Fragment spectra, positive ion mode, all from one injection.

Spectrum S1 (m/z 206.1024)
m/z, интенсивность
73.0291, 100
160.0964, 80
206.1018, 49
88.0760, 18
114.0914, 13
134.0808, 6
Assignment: Ion C8H16NO5+, likely [M+H]+ of C8H15NO5; structure open. Likely class: Carboxylic acids and derivatives. Estimated probability 0.89. Eluted at 82.6 min.
Candidates for C8H15NO5 [M+H]+, with the chance of each: O=COCCN(CCO)CCOC=O (in silico) (12%); something else (88%)
Peak assignments: m/z 73.0291 C3H5O2+; m/z 88.0760 C4H10NO+; m/z 114.0914 C6H12NO+; m/z 134.0808 C5H12NO3+; m/z 160.0964 C7H14NO3+; m/z 206.1018 C8H16NO5+ (precursor)

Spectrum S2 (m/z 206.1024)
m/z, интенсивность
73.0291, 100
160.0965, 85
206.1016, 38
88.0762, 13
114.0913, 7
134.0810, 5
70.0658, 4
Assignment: Ion C8H16NO5+, likely [M+H]+ of C8H15NO5; structure open. Estimated probability 0.89. Eluted at 82.6 min.
Candidates for C8H15NO5 [M+H]+, with the chance of each: O=COCCN(CCO)CCOC=O (in silico) (12%); something else (88%)
Peak assignments: m/z 70.0658 C4H8N+; m/z 73.0291 C3H5O2+; m/z 88.0762 C4H10NO+; m/z 114.0913 C6H12NO+; m/z 134.0810 C5H12NO3+; m/z 160.0965 C7H14NO3+; m/z 206.1016 C8H16NO5+ (precursor)

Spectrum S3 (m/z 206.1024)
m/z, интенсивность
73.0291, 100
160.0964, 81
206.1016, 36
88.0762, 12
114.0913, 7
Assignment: Ion C8H16NO5+, likely [M+H]+ of C8H15NO5; structure open. Estimated probability 0.89. Eluted at 82.7 min.
Candidates for C8H15NO5 [M+H]+, with the chance of each: O=COCCN(CCO)CCOC=O (in silico) (12%); something else (88%)
Peak assignments: m/z 73.0291 C3H5O2+; m/z 88.0762 C4H10NO+; m/z 114.0913 C6H12NO+; m/z 160.0964 C7H14NO3+; m/z 206.1016 C8H16NO5+ (precursor)

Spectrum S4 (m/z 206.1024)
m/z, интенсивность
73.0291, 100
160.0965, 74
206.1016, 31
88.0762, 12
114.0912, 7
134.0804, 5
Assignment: Ion C8H16NO5+, likely [M+H]+ of C8H15NO5; structure open. Likely class: Carboxylic acids and derivatives. Estimated probability 0.89. Eluted at 82.8 min.
Candidates for C8H15NO5 [M+H]+, with the chance of each: O=COCCN(CCO)CCOC=O (in silico) (12%); something else (88%)
Peak assignments: m/z 73.0291 C3H5O2+; m/z 88.0762 C4H10NO+; m/z 114.0912 C6H12NO+; m/z 134.0804 C5H12NO3+; m/z 160.0965 C7H14NO3+; m/z 206.1016 C8H16NO5+ (precursor)

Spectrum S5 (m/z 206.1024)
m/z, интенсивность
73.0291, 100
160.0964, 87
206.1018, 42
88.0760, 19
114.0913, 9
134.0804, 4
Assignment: Ion C8H16NO5+, likely [M+H]+ of C8H15NO5; structure open. Likely class: Carboxylic acids and derivatives. Estimated probability 0.89. Eluted at 82.9 min.
Candidates for C8H15NO5 [M+H]+, with the chance of each: O=COCCN(CCO)CCOC=O (in silico) (12%); something else (88%)
Peak assignments: m/z 73.0291 C3H5O2+; m/z 88.0760 C4H10NO+; m/z 114.0913 C6H12NO+; m/z 134.0804 C5H12NO3+; m/z 160.0964 C7H14NO3+; m/z 206.1018 C8H16NO5+ (precursor)

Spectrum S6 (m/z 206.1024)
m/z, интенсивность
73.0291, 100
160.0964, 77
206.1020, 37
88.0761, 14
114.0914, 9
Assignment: Ion C8H16NO5+, likely [M+H]+ of C8H15NO5; structure open. Likely class: Carboxylic acids and derivatives. Estimated probability 0.89. Eluted at 82.6 min.
Candidates for C8H15NO5 [M+H]+, with the chance of each: O=COCCN(CCO)CCOC=O (in silico) (12%); something else (88%)
Peak assignments: m/z 73.0291 C3H5O2+; m/z 88.0761 C4H10NO+; m/z 114.0914 C6H12NO+; m/z 160.0964 C7H14NO3+; m/z 206.1020 C8H16NO5+ (precursor)

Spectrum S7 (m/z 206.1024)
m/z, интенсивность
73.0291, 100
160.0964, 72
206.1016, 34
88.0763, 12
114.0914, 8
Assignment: Ion C8H16NO5+, likely [M+H]+ of C8H15NO5; structure open. Estimated probability 0.89. Eluted at 83.0 min.
Candidates for C8H15NO5 [M+H]+, with the chance of each: O=COCCN(CCO)CCOC=O (in silico) (12%); something else (88%)
Peak assignments: m/z 73.0291 C3H5O2+; m/z 88.0763 C4H10NO+; m/z 114.0914 C6H12NO+; m/z 160.0964 C7H14NO3+; m/z 206.1016 C8H16NO5+ (precursor)

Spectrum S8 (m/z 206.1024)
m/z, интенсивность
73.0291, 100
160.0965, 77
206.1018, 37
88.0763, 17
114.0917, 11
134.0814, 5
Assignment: Ion C8H16NO5+, likely [M+H]+ of C8H15NO5; structure open. Estimated probability 0.89. Eluted at 82.9 min.
Candidates for C8H15NO5 [M+H]+, with the chance of each: O=COCCN(CCO)CCOC=O (in silico) (12%); something else (88%)
Peak assignments: m/z 73.0291 C3H5O2+; m/z 88.0763 C4H10NO+; m/z 114.0917 C6H12NO+; m/z 134.0814 C5H12NO3+; m/z 160.0965 C7H14NO3+; m/z 206.1018 C8H16NO5+ (precursor)

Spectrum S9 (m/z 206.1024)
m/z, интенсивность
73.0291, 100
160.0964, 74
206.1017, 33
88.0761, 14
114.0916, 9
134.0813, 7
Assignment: Ion C8H16NO5+, likely [M+H]+ of C8H15NO5; structure open. Estimated probability 0.89. Eluted at 82.9 min.
Candidates for C8H15NO5 [M+H]+, with the chance of each: O=COCCN(CCO)CCOC=O (in silico) (12%); something else (88%)
Peak assignments: m/z 73.0291 C3H5O2+; m/z 88.0761 C4H10NO+; m/z 114.0916 C6H12NO+; m/z 134.0813 C5H12NO3+; m/z 160.0964 C7H14NO3+; m/z 206.1017 C8H16NO5+ (precursor)

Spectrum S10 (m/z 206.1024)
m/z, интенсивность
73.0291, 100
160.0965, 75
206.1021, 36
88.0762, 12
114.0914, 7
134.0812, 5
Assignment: Ion C8H16NO5+, likely [M+H]+ of C8H15NO5; structure open. Likely class: Carboxylic acids and derivatives. Estimated probability 0.89. Eluted at 82.6 min.
Candidates for C8H15NO5 [M+H]+, with the chance of each: O=COCCN(CCO)CCOC=O (in silico) (12%); something else (88%)
Peak assignments: m/z 73.0291 C3H5O2+; m/z 88.0762 C4H10NO+; m/z 114.0914 C6H12NO+; m/z 134.0812 C5H12NO3+; m/z 160.0965 C7H14NO3+; m/z 206.1021 C8H16NO5+ (precursor)

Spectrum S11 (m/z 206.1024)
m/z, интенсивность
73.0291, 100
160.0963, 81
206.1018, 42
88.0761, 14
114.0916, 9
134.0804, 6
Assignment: Ion C8H16NO5+, likely [M+H]+ of C8H15NO5; structure open. Estimated probability 0.89. Eluted at 82.8 min.
Candidates for C8H15NO5 [M+H]+, with the chance of each: O=COCCN(CCO)CCOC=O (in silico) (12%); something else (88%)
Peak assignments: m/z 73.0291 C3H5O2+; m/z 88.0761 C4H10NO+; m/z 114.0916 C6H12NO+; m/z 134.0804 C5H12NO3+; m/z 160.0963 C7H14NO3+; m/z 206.1018 C8H16NO5+ (precursor)

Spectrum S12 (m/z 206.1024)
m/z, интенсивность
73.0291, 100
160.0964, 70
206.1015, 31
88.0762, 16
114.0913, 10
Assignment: Ion C8H16NO5+, likely [M+H]+ of C8H15NO5; structure open. Estimated probability 0.89. Eluted at 82.7 min.
Candidates for C8H15NO5 [M+H]+, with the chance of each: O=COCCN(CCO)CCOC=O (in silico) (12%); something else (88%)
Peak assignments: m/z 73.0291 C3H5O2+; m/z 88.0762 C4H10NO+; m/z 114.0913 C6H12NO+; m/z 160.0964 C7H14NO3+; m/z 206.1015 C8H16NO5+ (precursor)

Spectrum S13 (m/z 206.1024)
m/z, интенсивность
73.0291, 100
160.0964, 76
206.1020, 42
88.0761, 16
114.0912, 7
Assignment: Ion C8H16NO5+, likely [M+H]+ of C8H15NO5; structure open. Likely class: Carboxylic acids and derivatives. Estimated probability 0.89. Eluted at 82.8 min.
Candidates for C8H15NO5 [M+H]+, with the chance of each: O=COCCN(CCO)CCOC=O (in silico) (12%); something else (88%)
Peak assignments: m/z 73.0291 C3H5O2+; m/z 88.0761 C4H10NO+; m/z 114.0912 C6H12NO+; m/z 160.0964 C7H14NO3+; m/z 206.1020 C8H16NO5+ (precursor)

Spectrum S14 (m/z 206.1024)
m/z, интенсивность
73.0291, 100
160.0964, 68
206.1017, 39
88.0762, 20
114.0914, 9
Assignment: Ion C8H16NO5+, likely [M+H]+ of C8H15NO5; structure open. Likely class: Carboxylic acids and derivatives. Estimated probability 0.89. Eluted at 83.0 min.
Candidates for C8H15NO5 [M+H]+, with the chance of each: O=COCCN(CCO)CCOC=O (in silico) (12%); something else (88%)
Peak assignments: m/z 73.0291 C3H5O2+; m/z 88.0762 C4H10NO+; m/z 114.0914 C6H12NO+; m/z 160.0964 C7H14NO3+; m/z 206.1017 C8H16NO5+ (precursor)

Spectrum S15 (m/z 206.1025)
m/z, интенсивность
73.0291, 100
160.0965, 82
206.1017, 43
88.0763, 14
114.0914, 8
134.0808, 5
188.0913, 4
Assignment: Ion C8H16NO5+, likely [M+H]+ of C8H15NO5; structure open. Likely class: Carboxylic acids and derivatives. Estimated probability 0.89. Eluted at 82.8 min.
Candidates for C8H15NO5 [M+H]+, with the chance of each: O=COCCN(CCO)CCOC=O (in silico) (12%); something else (88%)
Peak assignments: m/z 73.0291 C3H5O2+; m/z 88.0763 C4H10NO+; m/z 114.0914 C6H12NO+; m/z 134.0808 C5H12NO3+; m/z 160.0965 C7H14NO3+; m/z 188.0913 C8H14NO4+; m/z 206.1017 C8H16NO5+ (precursor)

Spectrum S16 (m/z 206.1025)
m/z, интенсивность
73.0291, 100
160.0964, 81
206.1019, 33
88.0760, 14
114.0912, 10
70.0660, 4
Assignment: Ion C8H16NO5+, likely [M+H]+ of C8H15NO5; structure open. Likely class: Carboxylic acids and derivatives. Estimated probability 0.89. Eluted at 82.7 min.
Candidates for C8H15NO5 [M+H]+, with the chance of each: O=COCCN(CCO)CCOC=O (in silico) (12%); something else (88%)
Peak assignments: m/z 70.0660 C4H8N+; m/z 73.0291 C3H5O2+; m/z 88.0760 C4H10NO+; m/z 114.0912 C6H12NO+; m/z 160.0964 C7H14NO3+; m/z 206.1019 C8H16NO5+ (precursor)

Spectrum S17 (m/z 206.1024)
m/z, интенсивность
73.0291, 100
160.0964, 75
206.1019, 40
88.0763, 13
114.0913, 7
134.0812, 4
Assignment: Ion C8H16NO5+, likely [M+H]+ of C8H15NO5; structure open. Estimated probability 0.89. Eluted at 82.7 min.
Candidates for C8H15NO5 [M+H]+, with the chance of each: O=COCCN(CCO)CCOC=O (in silico) (12%); something else (88%)
Peak assignments: m/z 73.0291 C3H5O2+; m/z 88.0763 C4H10NO+; m/z 114.0913 C6H12NO+; m/z 134.0812 C5H12NO3+; m/z 160.0964 C7H14NO3+; m/z 206.1019 C8H16NO5+ (precursor)

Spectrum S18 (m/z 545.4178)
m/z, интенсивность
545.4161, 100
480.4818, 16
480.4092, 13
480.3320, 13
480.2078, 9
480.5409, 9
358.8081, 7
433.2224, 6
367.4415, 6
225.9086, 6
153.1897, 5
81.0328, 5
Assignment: No confident match or formula. Eluted at 82.6 min.

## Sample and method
Organism or sample type: Streptomyces coelicolor
Acquired on: Diones UltiMate 3000
Preparation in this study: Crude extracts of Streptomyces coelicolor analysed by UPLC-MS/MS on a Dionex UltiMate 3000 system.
Dataset: Streptomyces data August 2019
